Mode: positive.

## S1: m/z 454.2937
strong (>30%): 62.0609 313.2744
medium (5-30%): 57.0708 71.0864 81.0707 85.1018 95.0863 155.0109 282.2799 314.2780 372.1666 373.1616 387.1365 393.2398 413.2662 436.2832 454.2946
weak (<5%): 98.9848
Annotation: [M+H]+ of LPE 16:0, C21H44NO7P (rule-based lipid annotation). Eluted at 22.7 min.
Peak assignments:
57.0708 = C4H9+
62.0609 = C2H8NO+
71.0864 = C5H11+
81.0707 = C6H9+
85.1018 = C6H13+
95.0863 = C7H11+
98.9848 = H4O4P+
155.0109 = C3H8O5P+
282.2799 = C18H36NO+ (C3H9O6P lost)
454.2946 = C21H45NO7P+ precursor

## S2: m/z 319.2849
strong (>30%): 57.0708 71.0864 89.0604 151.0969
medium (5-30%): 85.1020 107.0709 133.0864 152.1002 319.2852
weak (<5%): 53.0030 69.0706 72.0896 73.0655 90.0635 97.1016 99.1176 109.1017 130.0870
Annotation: Ion formula C18H39O4+; adduct and structure open. Likely class: Organooxygen compounds. (p = 1.00). Eluted at 22.6 min.
Peak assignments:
57.0708 = C4H9+
71.0864 = C5H11+
85.1020 = C6H13+
107.0709 = C4H11O3+
109.1017 = C8H13+
151.0969 = C6H15O4+ (C12H24 lost)
319.2852 = C18H39O4+ precursor

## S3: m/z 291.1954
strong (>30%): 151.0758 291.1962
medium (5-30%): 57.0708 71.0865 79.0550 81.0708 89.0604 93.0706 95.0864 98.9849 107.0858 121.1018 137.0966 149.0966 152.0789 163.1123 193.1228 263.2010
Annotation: The ion is best explained as C18H27O3+. Eluted at 22.6 min.
Peak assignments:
57.0708 = C4H9+
71.0865 = C5H11+
79.0550 = C6H7+
81.0708 = C6H9+
93.0706 = C7H9+ (C11H18O3 lost)
95.0864 = C7H11+ (C11H16O3 lost)
107.0858 = C8H11+ (C10H16O3 lost)
121.1018 = C9H13+ (C9H14O3 lost)
137.0966 = C9H13O+ (C9H14O2 lost)
149.0966 = C10H13O+ (C8H14O2 lost)
151.0758 = C9H11O2+ (C9H16O lost)
163.1123 = C11H15O+ (C7H12O2 lost)
193.1228 = C12H17O2+ (C6H10O lost)
263.2010 = C17H27O2+ (CO lost)
291.1962 = C18H27O3+ precursor

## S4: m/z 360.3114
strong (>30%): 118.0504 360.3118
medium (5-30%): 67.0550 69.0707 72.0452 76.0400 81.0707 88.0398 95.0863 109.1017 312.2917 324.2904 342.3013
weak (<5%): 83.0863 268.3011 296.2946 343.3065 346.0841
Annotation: Likely formula C20H41NO4 ([M+H]+, ion C20H42NO4+). Likely class: Carboxylic acids and derivatives. (p = 0.98). Eluted at 22.6 min.
Peak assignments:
67.0550 = C5H7+
69.0707 = C5H9+
72.0452 = C3H6NO+
76.0400 = C2H6NO2+
81.0707 = C6H9+
83.0863 = C6H11+
88.0398 = C3H6NO2+
95.0863 = C7H11+
109.1017 = C8H13+
118.0504 = C4H8NO3+
268.3011 = C18H38N+ (C2H4O4 lost)
312.2917 = C19H38NO2+ (CH4O2 lost)
342.3013 = C20H40NO3+ (H2O lost)
360.3118 = C20H42NO4+ precursor
Ranked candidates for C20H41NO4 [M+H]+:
CCCCCCCCCCCCCCCC(O)C(CO)NCC(=O)O (in silico), p=0.17
not listed, p=0.83

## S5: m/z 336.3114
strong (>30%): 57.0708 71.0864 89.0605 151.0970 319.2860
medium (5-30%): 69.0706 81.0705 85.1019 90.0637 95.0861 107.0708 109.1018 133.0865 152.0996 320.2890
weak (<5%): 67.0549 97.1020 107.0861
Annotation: [M+NH4]+ of C18H38O4: Triethylene Glycol Monododecyl Ether, CCCCCCCCCCCCOCCOCCOCCO, or an isomer much like it. Likely class: Organooxygen compounds. (p = 0.96). Eluted at 22.6 min.
Peak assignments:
57.0708 = C4H9+
69.0706 = C5H9+
71.0864 = C5H11+
81.0705 = C6H9+
85.1019 = C6H13+
95.0861 = C7H11+
107.0708 = C4H11O3+
109.1018 = C8H13+
151.0970 = C6H15O4+ (C12H27N lost)
319.2860 = C18H39O4+ (NH3 lost)
Ranked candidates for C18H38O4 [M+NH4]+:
Triethylene Glycol Monododecyl Ether, CCCCCCCCCCCCOCCOCCOCCO, p=0.39
2-[2-[2-(10-methylundecoxy)ethoxy]ethoxy]ethanol, CC(C)CCCCCCCCCOCCOCCOCCO, p=0.03
not listed, p=0.58

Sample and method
Organism or sample type: Cyrtopodium glutiniferum
Acquired on: Q Exactive Plus
Preparation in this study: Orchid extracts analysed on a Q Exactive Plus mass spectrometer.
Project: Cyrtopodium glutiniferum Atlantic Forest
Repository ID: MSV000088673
